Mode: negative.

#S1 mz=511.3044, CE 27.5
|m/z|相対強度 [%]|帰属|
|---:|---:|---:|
|78.9590|5|O3P-|
|152.9957|22|C3H6O5P-|
|227.0325|5|C6H12O7P-|
|283.2644|100|C18H35O2-|
|511.3037|64|C24H48O9P- (precursor)|
-> LPG 18:0, C24H49O9P, [M-H]-; lysophosphatidylglycerol by its class-specific fragments. The spectrum gives chain length, not branching or attachment site.

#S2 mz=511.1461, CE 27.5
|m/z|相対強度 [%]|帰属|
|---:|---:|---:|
|59.0138|8|C2H3O2-|
|71.0138|9|C3H3O2-|
|75.0086|9|C2H3O3-|
|85.0294|12|C4H5O2-|
|87.0086|2|C3H3O3-|
|89.0242|2|C3H5O3-|
|99.0087|7|C4H3O3-|
|113.0244|31|C5H5O3-|
|119.0502|22|C8H7O-|
|145.0294|17|C9H5O2-|
|163.0400|39|C9H7O3-|
|189.0560|14|C11H9O3-|
|237.0766|3|C12H13O5-|
|249.0616|25|C9H13O8-|
|261.0780|6|C14H13O5-|
|267.0724|56|C9H15O9-|
|413.1089|28|C18H21O11- loss of C5H6O2|
|511.1464|100|C23H27O13- (precursor)|
-> C23H27O13-; most likely C23H28O13 as [M-H]-. No structure assigned. (p = 0.99).

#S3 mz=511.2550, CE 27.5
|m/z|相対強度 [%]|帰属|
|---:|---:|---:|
|59.0138|20|C2H3O2-|
|71.0137|10|C3H3O2-|
|78.9590|3||
|85.0293|6|C4H5O2-|
|89.0244|11|C3H5O3-|
|97.0297|3|C5H5O2-|
|101.0244|8|C4H5O3-|
|113.0245|3|C5H5O3-|
|152.9956|1||
|259.1716|3|C17H23O2-|
|287.2020|29|C19H27O2-|
|331.1922|23|C20H27O4-|
|511.2559|100|C26H39O10- (precursor)|
-> C26H39O10-; most likely C26H40O10 as [M-H]-. No structure assigned. (p = 0.99).

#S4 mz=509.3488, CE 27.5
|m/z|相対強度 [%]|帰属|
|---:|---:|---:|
|137.0610|14|C8H9O2-|
|185.1183|100|C10H17O3-|
|279.2331|60|C18H31O2-|
|447.3471|9|C28H47O4- loss of CH2O3|
|465.3576|5|C28H49O5- loss of CO2|
|509.3503|34|C29H49O7- (precursor)|
-> Tentative composition C29H49O7-. (p = 0.88).

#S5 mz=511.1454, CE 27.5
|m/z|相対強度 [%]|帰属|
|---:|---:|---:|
|72.9930|16|C2HO3-|
|121.0296|5|C7H5O2-|
|123.0450|29|C7H7O2-|
|133.0295|6|C8H5O2-|
|151.0400|100|C8H7O3-|
-> Ion formula C23H27O13-; adduct and structure open. (p = 0.99).

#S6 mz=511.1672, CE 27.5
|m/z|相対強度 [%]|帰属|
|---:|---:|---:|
|59.0139|35|C2H3O2-|
|71.0138|57|C3H3O2-|
|72.9931|12|C2HO3-|
|73.0295|3|C3H5O2-|
|85.0294|7|C4H5O2-|
|87.0088|2|C3H3O3-|
|89.0244|39|C3H5O3-|
|101.0244|25|C4H5O3-|
|113.0245|21|C5H5O3-|
|115.0036|32|C4H3O4-|
|115.0397|3|C5H7O3-|
|119.0348|19|C4H7O4-|
|133.0144|38|C4H5O5-|
|133.0503|8|C5H9O4-|
|135.0665|28|C5H11O4-|
|143.0352|3|C6H7O4-|
|161.0457|6|C6H9O5-|
|179.0560|5|C6H11O6-|
|297.1193|55|C11H21O9-|
|337.0945|6||
|511.1674|100|C20H31O15- (precursor)|
-> C20H31O15-; most likely C20H32O15 as [M-H]-. No structure assigned. (p = 0.94).

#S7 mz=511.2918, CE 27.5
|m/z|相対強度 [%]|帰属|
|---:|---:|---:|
|57.0345|6|C3H5O-|
|59.0139|6|C2H3O2-|
|69.0344|4|C4H5O-|
|71.0137|8|C3H3O2-|
|85.0296|4|C4H5O2-|
|97.0658|13|C6H9O-|
|101.0245|9|C4H5O3-|
|113.0245|5|C5H5O3-|
|151.1128|82|C10H15O-|
|169.1236|9|C10H17O2-|
|177.0919|5|C11H13O2-|
|195.1027|6|C11H15O3-|
|511.2914|100|C27H43O9- (precursor)|
-> Tentative composition C27H43O9-. (p = 0.83).

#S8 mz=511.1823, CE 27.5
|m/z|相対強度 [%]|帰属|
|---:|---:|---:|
|72.9930|5|C2HO3-|
|75.0087|74|C2H3O3-|
|179.0715|4|C10H11O3-|
|313.1296|100|C15H21O7-|
-> Tentative composition C24H31O12-. (p = 0.73).

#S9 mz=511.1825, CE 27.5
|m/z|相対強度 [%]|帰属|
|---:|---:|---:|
|59.0138|17|C2H3O2-|
|71.0138|5|C3H3O2-|
|73.0294|11|C3H5O2-|
|87.0087|48|C3H3O3-|
|89.0243|4|C3H5O3-|
|101.0243|8|C4H5O3-|
|134.0371|5||
|135.0451|4|C8H7O2-|
|149.0245|4|C8H5O3-|
|163.0403|9|C9H7O3-|
|164.0477|9|C9H8O3-•|
|175.0038|5||
|190.0273|64|C10H6O4-•|
|205.0506|72|C11H9O4-|
|223.0611|9|C11H11O5-|
|451.1609|4|C22H27O10- loss of C2H4O2|
|511.1823|100|C24H31O12- (precursor)|
-> Tentative composition C24H31O12-. (p = 0.84).

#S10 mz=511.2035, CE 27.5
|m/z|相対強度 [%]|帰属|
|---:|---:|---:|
|59.0138|12|C2H3O2-|
|71.0138|5|C3H3O2-|
|83.0138|39|C4H3O2-|
|85.0295|9|C4H5O2-|
|89.0242|11|C3H5O3-|
|97.0294|19|C5H5O2-|
|101.0241|4|C4H5O3-|
|115.0400|100|C5H7O3-|
|149.0457|12|C5H9O5-|
|191.0565|5|C7H11O6-|
|197.0455|9|C9H9O5-|
|247.0828|31|C10H15O7-|
-> Tentative composition C21H35O14-. (p = 0.81).

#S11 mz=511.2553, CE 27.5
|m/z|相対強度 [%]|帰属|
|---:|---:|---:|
|59.0137|5|C2H3O2-|
|71.0136|3|C3H3O2-|
|89.0243|3|C3H5O3-|
|101.0243|5|C4H5O3-|
|191.1444|6|C13H19O-|
|235.1335|5|C14H19O3-|
|331.1916|17|C20H27O4-|
|349.2024|38|C20H29O5-|
|511.2554|100|C26H39O10- (precursor)|
-> Ion formula C26H39O10-; adduct and structure open. (p = 1.00).

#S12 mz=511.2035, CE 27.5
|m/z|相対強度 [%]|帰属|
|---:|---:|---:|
|59.0138|12|C2H3O2-|
|71.0138|5|C3H3O2-|
|83.0138|39|C4H3O2-|
|85.0295|9|C4H5O2-|
|89.0242|11|C3H5O3-|
|97.0294|19|C5H5O2-|
|101.0241|4|C4H5O3-|
|115.0400|100|C5H7O3-|
|149.0457|12|C5H9O5-|
|191.0565|5|C7H11O6-|
|197.0455|9|C9H9O5-|
|247.0828|31|C10H15O7-|
-> Tentative composition C21H35O14-. (p = 0.81).

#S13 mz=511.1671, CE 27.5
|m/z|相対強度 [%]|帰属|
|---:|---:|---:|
|59.0138|33|C2H3O2-|
|71.0138|62|C3H3O2-|
|72.9930|24|C2HO3-|
|89.0244|53|C3H5O3-|
|101.0242|32|C4H5O3-|
|113.0246|13|C5H5O3-|
|115.0037|39|C4H3O4-|
|115.0397|4|C5H7O3-|
|119.0349|20|C4H7O4-|
|123.0449|13|C7H7O2-|
|133.0143|54|C4H5O5-|
|135.0665|26|C5H11O4-|
|151.0400|37|C8H7O3-|
|161.0454|4|C6H9O5-|
|179.0557|4|C6H11O6-|
|181.0506|5|C9H9O4-|
|297.1192|77|C11H21O9-|
|511.1656|100|C20H31O15- (precursor)|
-> C20H31O15-; most likely C20H32O15 as [M-H]-. No structure assigned. (p = 0.94).

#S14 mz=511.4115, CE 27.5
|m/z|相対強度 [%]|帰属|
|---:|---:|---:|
|59.0138|100|C2H3O2-|
|142.1236|8|C8H16NO-|
|170.1187|91|C9H16NO2-|
|280.2642|25|C18H34NO-|
-> Level 4: C29H55N2O5-.

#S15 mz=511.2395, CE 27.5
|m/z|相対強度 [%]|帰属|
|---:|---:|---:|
|87.0087|100|C3H3O3-|
|423.2240|18|C19H35O10- loss of C3H4O3|
-> Ion formula C22H39O13-; adduct and structure open. (p = 0.98).

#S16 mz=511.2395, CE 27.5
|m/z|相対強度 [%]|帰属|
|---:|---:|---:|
|87.0087|100|C3H3O3-|
|423.2240|18|C19H35O10- loss of C3H4O3|
-> Ion formula C22H39O13-; adduct and structure open. Class: Fatty Acyls. (p = 0.98).

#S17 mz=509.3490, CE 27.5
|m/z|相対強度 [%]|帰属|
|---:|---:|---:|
|83.0502|8|C5H7O-|
|111.0816|100|C7H11O-|
|173.0820|45|C8H13O4-|
|229.1072|11||
|247.1187|15|C11H19O6-|
|279.2333|67|C18H31O2-|
|509.3491|70|C29H49O7- (precursor)|
-> Ion formula C29H49O7-; adduct and structure open. (p = 1.00).

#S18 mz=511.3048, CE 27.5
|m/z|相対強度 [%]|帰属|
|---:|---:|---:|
|78.9589|7|O3P-|
|152.9959|25|C3H6O5P-|
|283.2645|100|C18H35O2-|
|511.3046|66|C24H48O9P- (precursor)|
-> lysophosphatidylglycerol; LPG 18:0; C24H49O9P; [M-H]-.

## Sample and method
Species named by the depositors: Coptis chinensis
Mass spectrometer: Q Exactive
Dataset: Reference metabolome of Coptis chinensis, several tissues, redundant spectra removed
